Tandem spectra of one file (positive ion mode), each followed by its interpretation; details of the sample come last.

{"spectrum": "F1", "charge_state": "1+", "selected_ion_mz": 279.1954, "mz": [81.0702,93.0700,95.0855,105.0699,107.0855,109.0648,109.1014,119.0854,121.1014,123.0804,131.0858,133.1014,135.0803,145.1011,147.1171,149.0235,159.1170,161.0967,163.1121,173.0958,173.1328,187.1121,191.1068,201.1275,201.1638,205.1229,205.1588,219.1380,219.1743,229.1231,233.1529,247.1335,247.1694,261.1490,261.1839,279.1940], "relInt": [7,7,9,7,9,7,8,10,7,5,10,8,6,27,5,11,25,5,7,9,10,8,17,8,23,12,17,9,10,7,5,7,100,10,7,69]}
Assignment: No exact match. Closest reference: Methyl jasmonate, CCC=CCC1C(=O)CCC1CC(=O)OC ([M+H]+ 225.1485), shifted by +54.0470 (+C4H6). Ion C17H27O3+, neutral C17H26O3. Treat the relationship as a lead only. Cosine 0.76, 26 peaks. RT 551 s.
Peak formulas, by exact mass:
279.1940 C17H27O3+ (precursor)
247.1694 C16H23O2+ (CH4O lost)
219.1743 C15H23O+ (C2H4O2 lost)
219.1380 C14H19O2+ (C3H8O lost)
205.1588 C14H21O+ (C3H6O2 lost)
205.1229 C13H17O2+ (C4H10O lost)
201.1638 C15H21+ (C2H6O3 lost)
191.1068 C12H15O2+ (C5H12O lost)
173.1328 C13H17+
163.1121 C11H15O+
159.1170 C12H15+
147.1171 C11H15+
145.1011 C11H13+
133.1014 C10H13+
131.0858 C10H11+
123.0804 C8H11O+
121.1014 C9H13+
119.0854 C9H11+
109.1014 C8H13+
109.0648 C7H9O+
107.0855 C8H11+
105.0699 C8H9+
95.0855 C7H11+
93.0700 C7H9+
81.0702 C6H9+

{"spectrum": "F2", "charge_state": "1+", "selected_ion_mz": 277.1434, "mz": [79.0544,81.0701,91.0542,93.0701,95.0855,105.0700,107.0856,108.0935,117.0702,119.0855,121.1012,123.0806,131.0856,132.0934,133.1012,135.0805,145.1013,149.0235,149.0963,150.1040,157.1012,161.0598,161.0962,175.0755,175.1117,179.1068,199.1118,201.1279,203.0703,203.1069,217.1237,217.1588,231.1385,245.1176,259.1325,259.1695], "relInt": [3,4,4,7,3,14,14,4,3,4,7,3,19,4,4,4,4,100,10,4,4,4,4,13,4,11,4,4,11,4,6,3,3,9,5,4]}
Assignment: Composition C16H21O4+; not identified further. RT 557 s.
Peak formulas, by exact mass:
259.1325 C16H19O3+ (H2O lost)
245.1176 C15H17O3+ (CH4O lost)
203.0703 C12H11O3+ (C4H10O lost)
201.1279 C14H17O+ (C2H4O3 lost)
199.1118 C14H15O+ (C2H6O3 lost)
179.1068 C11H15O2+ (C5H6O2 lost)
175.0755 C11H11O2+
157.1012 C12H13+
149.0963 C10H13O+
149.0235 C8H5O3+
131.0856 C10H11+
121.1012 C9H13+
107.0856 C8H11+
105.0700 C8H9+
93.0701 C7H9+

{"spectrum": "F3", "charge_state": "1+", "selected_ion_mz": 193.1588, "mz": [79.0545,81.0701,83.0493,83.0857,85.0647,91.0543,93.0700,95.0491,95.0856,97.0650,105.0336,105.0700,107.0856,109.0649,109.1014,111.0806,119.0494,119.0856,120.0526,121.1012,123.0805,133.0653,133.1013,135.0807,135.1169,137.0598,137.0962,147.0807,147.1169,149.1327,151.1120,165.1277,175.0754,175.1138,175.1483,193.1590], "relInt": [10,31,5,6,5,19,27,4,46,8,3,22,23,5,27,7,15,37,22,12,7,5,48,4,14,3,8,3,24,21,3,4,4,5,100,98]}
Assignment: Composition C13H21O+; not identified further. May be an in-source fragment. RT 561 s.
Peak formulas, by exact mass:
193.1590 C13H21O+ (precursor)
175.1483 C13H19+ (H2O lost)
149.1327 C11H17+ (C2H4O lost)
147.1169 C11H15+ (C2H6O lost)
137.0962 C9H13O+ (C4H8 lost)
135.1169 C10H15+ (C3H6O lost)
133.1013 C10H13+ (C3H8O lost)
123.0805 C8H11O+ (C5H10 lost)
121.1012 C9H13+ (C4H8O lost)
119.0856 C9H11+ (C4H10O lost)
111.0806 C7H11O+ (C6H10 lost)
109.1014 C8H13+ (C5H8O lost)
109.0649 C7H9O+ (C6H12 lost)
107.0856 C8H11+ (C5H10O lost)
105.0700 C8H9+ (C5H12O lost)
97.0650 C6H9O+ (C7H12 lost)
95.0856 C7H11+ (C6H10O lost)
93.0700 C7H9+
91.0543 C7H7+
85.0647 C5H9O+
83.0857 C6H11+
83.0493 C5H7O+
81.0701 C6H9+
79.0545 C6H7+

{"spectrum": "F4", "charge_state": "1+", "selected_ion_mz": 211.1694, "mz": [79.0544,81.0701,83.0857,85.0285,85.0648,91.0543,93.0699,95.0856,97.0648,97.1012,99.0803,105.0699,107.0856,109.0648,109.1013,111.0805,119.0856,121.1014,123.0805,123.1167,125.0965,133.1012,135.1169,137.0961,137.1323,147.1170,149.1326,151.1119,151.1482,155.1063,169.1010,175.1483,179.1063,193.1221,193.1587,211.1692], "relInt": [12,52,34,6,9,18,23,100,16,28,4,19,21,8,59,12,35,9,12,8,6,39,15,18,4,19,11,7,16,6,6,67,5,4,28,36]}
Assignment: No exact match. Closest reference: 3-hydroxylauric acid, CCCCCCCCCC(O)CC(=O)O ([M+H-H2O]+ 199.1693), shifted by +12.0000 (+C). Ion formula C13H23O2+. Treat the relationship as a lead only. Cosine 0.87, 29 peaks. RT 561 s.
Peak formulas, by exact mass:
211.1692 C13H23O2+ (precursor)
193.1587 C13H21O+ (H2O lost)
175.1483 C13H19+ (2 H2O lost)
155.1063 C9H15O2+ (C4H8 lost)
151.1482 C11H19+ (C2H4O2 lost)
151.1119 C10H15O+ (C3H8O lost)
149.1326 C11H17+ (C2H6O2 lost)
147.1170 C11H15+ (C2H8O2 lost)
137.1323 C10H17+ (C3H6O2 lost)
137.0961 C9H13O+ (C4H10O lost)
135.1169 C10H15+ (C3H8O2 lost)
133.1012 C10H13+ (C3H10O2 lost)
125.0965 C8H13O+ (C5H10O lost)
123.1167 C9H15+ (C4H8O2 lost)
123.0805 C8H11O+ (C5H12O lost)
121.1014 C9H13+ (C4H10O2 lost)
111.0805 C7H11O+
109.1013 C8H13+
109.0648 C7H9O+
107.0856 C8H11+
105.0699 C8H9+
99.0803 C6H11O+
97.1012 C7H13+
97.0648 C6H9O+
95.0856 C7H11+
93.0699 C7H9+
91.0543 C7H7+
85.0648 C5H9O+
83.0857 C6H11+
81.0701 C6H9+
79.0544 C6H7+

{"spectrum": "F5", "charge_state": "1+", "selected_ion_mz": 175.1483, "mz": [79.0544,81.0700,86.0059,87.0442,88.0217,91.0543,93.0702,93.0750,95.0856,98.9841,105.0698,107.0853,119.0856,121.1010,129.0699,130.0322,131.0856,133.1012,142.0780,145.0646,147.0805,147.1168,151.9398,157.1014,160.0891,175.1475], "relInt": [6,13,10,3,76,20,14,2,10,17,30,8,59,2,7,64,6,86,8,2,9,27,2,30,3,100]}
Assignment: Composition C13H19+; not identified further. RT 561 s.
Peak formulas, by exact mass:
175.1475 C13H19+ (precursor)
147.1168 C11H15+ (C2H4 lost)
133.1012 C10H13+ (C3H6 lost)
131.0856 C10H11+ (C3H8 lost)
119.0856 C9H11+ (C4H8 lost)
107.0853 C8H11+ (C5H8 lost)
105.0698 C8H9+ (C5H10 lost)
95.0856 C7H11+ (C6H8 lost)
93.0702 C7H9+ (C6H10 lost)
91.0543 C7H7+ (C6H12 lost)
81.0700 C6H9+ (C7H10 lost)
79.0544 C6H7+ (C7H12 lost)

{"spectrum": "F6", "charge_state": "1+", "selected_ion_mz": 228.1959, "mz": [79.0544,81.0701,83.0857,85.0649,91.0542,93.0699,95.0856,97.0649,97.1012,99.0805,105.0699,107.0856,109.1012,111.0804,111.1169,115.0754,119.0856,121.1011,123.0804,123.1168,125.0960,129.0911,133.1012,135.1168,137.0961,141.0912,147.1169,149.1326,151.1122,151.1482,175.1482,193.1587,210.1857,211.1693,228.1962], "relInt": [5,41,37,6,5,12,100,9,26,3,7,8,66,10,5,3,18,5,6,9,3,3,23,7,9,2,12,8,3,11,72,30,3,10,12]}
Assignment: Composition C13H26NO2+; not identified further. Class: Fatty Acyls. RT 562 s.
Peak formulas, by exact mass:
228.1962 C13H26NO2+ (precursor)
211.1693 C13H23O2+ (NH3 lost)
193.1587 C13H21O+ (H2O + NH3 lost)
175.1482 C13H19+ (2 H2O + NH3 lost)
151.1482 C11H19+ (C2H7NO2 lost)
149.1326 C11H17+ (C2H9NO2 lost)
147.1169 C11H15+ (C2H11NO2 lost)
135.1168 C10H15+ (C3H11NO2 lost)
133.1012 C10H13+ (C3H13NO2 lost)
123.1168 C9H15+
123.0804 C8H11O+
121.1011 C9H13+
119.0856 C9H11+
111.1169 C8H15+
111.0804 C7H11O+
109.1012 C8H13+
107.0856 C8H11+
105.0699 C8H9+
97.1012 C7H13+
97.0649 C6H9O+
95.0856 C7H11+
93.0699 C7H9+
91.0542 C7H7+
85.0649 C5H9O+
83.0857 C6H11+
81.0701 C6H9+
79.0544 C6H7+

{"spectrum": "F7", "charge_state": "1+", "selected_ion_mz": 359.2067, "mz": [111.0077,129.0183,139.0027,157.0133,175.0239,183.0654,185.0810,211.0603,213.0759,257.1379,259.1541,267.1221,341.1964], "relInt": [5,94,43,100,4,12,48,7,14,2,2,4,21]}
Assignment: Composition C18H31O7+; not identified further. Class: Carboxylic acids and derivatives. RT 562 s.
Peak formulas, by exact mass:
341.1964 C18H29O6+ (H2O lost)
213.0759 C10H13O5+
185.0810 C9H13O4+
183.0654 C9H11O4+
157.0133 C6H5O5+
129.0183 C5H5O4+
111.0077 C5H3O3+

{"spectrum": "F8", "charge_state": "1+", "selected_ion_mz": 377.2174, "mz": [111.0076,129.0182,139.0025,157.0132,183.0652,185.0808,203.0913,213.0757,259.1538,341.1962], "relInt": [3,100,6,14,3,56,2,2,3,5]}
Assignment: C18H33O8+; most likely C18H32O8 as [M+H]+. No structure assigned. Class: Carboxylic acids and derivatives. RT 563 s.
Peak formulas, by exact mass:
341.1962 C18H29O6+ (2 H2O lost)
185.0808 C9H13O4+
157.0132 C6H5O5+
129.0182 C5H5O4+

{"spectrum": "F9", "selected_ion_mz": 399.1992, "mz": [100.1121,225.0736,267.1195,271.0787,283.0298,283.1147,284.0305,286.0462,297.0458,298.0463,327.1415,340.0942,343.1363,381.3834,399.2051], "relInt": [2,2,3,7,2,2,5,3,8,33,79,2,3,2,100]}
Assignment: Unknown. RT 566 s.

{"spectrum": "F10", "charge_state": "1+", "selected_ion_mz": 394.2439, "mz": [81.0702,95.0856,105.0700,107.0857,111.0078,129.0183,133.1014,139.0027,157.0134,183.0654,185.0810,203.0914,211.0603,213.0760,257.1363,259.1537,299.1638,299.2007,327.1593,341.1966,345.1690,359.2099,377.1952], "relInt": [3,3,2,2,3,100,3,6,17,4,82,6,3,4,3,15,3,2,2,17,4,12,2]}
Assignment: C18H36NO8+; most likely C18H32O8 as [M+NH4]+. No structure assigned. Class: Carboxylic acids and derivatives. RT 569 s.
Peak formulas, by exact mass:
341.1966 C18H29O6+ (2 H2O + NH3 lost)
259.1537 C13H23O5+
213.0760 C10H13O5+
203.0914 C9H15O5+
185.0810 C9H13O4+
183.0654 C9H11O4+
157.0134 C6H5O5+
129.0183 C5H5O4+

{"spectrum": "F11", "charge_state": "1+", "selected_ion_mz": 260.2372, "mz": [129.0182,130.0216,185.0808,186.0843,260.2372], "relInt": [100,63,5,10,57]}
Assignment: Unknown. RT 573 s.

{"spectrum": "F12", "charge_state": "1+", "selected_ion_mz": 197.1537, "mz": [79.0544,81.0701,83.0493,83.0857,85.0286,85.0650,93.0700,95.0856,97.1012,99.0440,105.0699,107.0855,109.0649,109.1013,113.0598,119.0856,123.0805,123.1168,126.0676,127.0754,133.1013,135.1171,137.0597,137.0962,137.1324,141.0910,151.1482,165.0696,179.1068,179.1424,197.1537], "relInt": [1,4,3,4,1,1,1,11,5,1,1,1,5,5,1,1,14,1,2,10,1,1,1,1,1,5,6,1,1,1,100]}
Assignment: Composition C12H21O2+; not identified further. RT 576 s.
Peak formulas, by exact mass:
197.1537 C12H21O2+ (precursor)
179.1424 C12H19O+ (H2O lost)
151.1482 C11H19+ (CH2O2 lost)
141.0910 C8H13O2+ (C4H8 lost)
137.1324 C10H17+ (C2H4O2 lost)
137.0962 C9H13O+ (C3H8O lost)
135.1171 C10H15+ (C2H6O2 lost)
133.1013 C10H13+ (C2H8O2 lost)
127.0754 C7H11O2+ (C5H10 lost)
123.1168 C9H15+ (C3H6O2 lost)
123.0805 C8H11O+ (C4H10O lost)
119.0856 C9H11+ (C3H10O2 lost)
113.0598 C6H9O2+ (C6H12 lost)
109.1013 C8H13+ (C4H8O2 lost)
109.0649 C7H9O+ (C5H12O lost)
107.0855 C8H11+ (C4H10O2 lost)
105.0699 C8H9+ (C4H12O2 lost)
99.0440 C5H7O2+ (C7H14 lost)
97.1012 C7H13+
95.0856 C7H11+
93.0700 C7H9+
85.0650 C5H9O+
85.0286 C4H5O2+
83.0857 C6H11+
83.0493 C5H7O+
81.0701 C6H9+
79.0544 C6H7+

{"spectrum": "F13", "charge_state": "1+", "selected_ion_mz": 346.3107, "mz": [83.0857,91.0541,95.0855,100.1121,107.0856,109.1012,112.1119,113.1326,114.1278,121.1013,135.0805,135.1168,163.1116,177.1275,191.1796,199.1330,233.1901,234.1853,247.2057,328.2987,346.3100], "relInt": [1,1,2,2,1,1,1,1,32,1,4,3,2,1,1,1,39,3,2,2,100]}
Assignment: C23H40NO+; most likely C23H39NO as [M+H]+. No structure assigned. RT 579 s.
Peak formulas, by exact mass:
346.3100 C23H40NO+ (precursor)
247.2057 C17H27O+ (C6H13N lost)
234.1853 C15H24NO+
233.1901 C16H25O+
163.1116 C11H15O+
135.1168 C10H15+
135.0805 C9H11O+
114.1278 C7H16N+
100.1121 C6H14N+
95.0855 C7H11+

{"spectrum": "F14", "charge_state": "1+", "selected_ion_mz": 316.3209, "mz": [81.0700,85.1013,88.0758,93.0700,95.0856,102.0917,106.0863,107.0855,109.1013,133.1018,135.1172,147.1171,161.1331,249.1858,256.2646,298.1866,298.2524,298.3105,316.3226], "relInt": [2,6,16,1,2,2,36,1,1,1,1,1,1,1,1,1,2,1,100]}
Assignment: Composition C19H42NO2+; not identified further. RT 582 s.
Peak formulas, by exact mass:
316.3226 C19H42NO2+ (precursor)
95.0856 C7H11+
85.1013 C6H13+
81.0700 C6H9+

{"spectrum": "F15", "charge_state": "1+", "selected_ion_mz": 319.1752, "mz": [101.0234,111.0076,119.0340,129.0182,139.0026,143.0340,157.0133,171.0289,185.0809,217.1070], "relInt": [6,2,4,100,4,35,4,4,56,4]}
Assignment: C15H27O7+; most likely C15H26O7 as [M+H]+. No structure assigned. Class: Carboxylic acids and derivatives. RT 586 s.
Chance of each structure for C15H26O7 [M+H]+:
CCCCOC(=O)CC(O)(CC(=O)OCCCC)C(=O)OC (in silico) 12%
CCCCOC(=O)CC(O)(CC(=O)OC)C(=O)OCCCC (in silico) 7%
CCCCOC(CC(=O)OC)(CC(=O)OCCC)C(=O)OC 3%
other 78%
Peak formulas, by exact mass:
185.0809 C9H13O4+
143.0340 C6H7O4+
129.0182 C5H5O4+
119.0340 C4H7O4+
101.0234 C4H5O3+

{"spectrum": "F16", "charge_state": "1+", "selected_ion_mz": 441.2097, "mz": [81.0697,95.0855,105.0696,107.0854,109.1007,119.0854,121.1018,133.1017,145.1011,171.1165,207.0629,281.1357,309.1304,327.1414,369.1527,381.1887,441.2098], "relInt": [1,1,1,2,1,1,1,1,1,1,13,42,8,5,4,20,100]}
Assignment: C20H34NaO9+; most likely C20H34O9 as [M+Na]+. No structure assigned. RT 593 s.
Peak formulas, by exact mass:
441.2098 C20H34NaO9+ (precursor)
381.1887 C18H30NaO7+ (C2H4O2 lost)
369.1527 C16H26NaO8+ (C4H8O lost)
327.1414 C14H24NaO7+
309.1304 C14H22NaO6+
281.1357 C13H22NaO5+
207.0629 C9H12NaO4+

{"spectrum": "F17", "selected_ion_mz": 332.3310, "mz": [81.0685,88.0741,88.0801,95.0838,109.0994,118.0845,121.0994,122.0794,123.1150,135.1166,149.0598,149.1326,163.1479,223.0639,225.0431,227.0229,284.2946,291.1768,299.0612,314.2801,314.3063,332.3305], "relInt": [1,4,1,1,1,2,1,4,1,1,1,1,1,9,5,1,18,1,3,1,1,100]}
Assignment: Unknown. RT 596 s.

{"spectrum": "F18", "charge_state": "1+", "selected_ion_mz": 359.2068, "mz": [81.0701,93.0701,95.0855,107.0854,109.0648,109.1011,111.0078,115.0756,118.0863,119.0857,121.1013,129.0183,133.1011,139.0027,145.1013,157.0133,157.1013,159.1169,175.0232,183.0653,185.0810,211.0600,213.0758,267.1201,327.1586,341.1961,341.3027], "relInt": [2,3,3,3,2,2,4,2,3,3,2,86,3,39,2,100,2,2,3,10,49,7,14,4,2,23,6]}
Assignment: Composition C18H31O7+; not identified further. RT 597 s.
Peak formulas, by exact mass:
341.1961 C18H29O6+ (H2O lost)
213.0758 C10H13O5+
185.0810 C9H13O4+
183.0653 C9H11O4+
157.0133 C6H5O5+
129.0183 C5H5O4+
111.0078 C5H3O3+

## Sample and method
Species named by the depositors: Coral reef
Setting: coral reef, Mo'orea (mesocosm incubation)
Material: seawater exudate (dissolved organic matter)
Title: IIN - Coral Reef Metabolites Moorea
Keywords: GNPS, iin, coral reef, Moorea
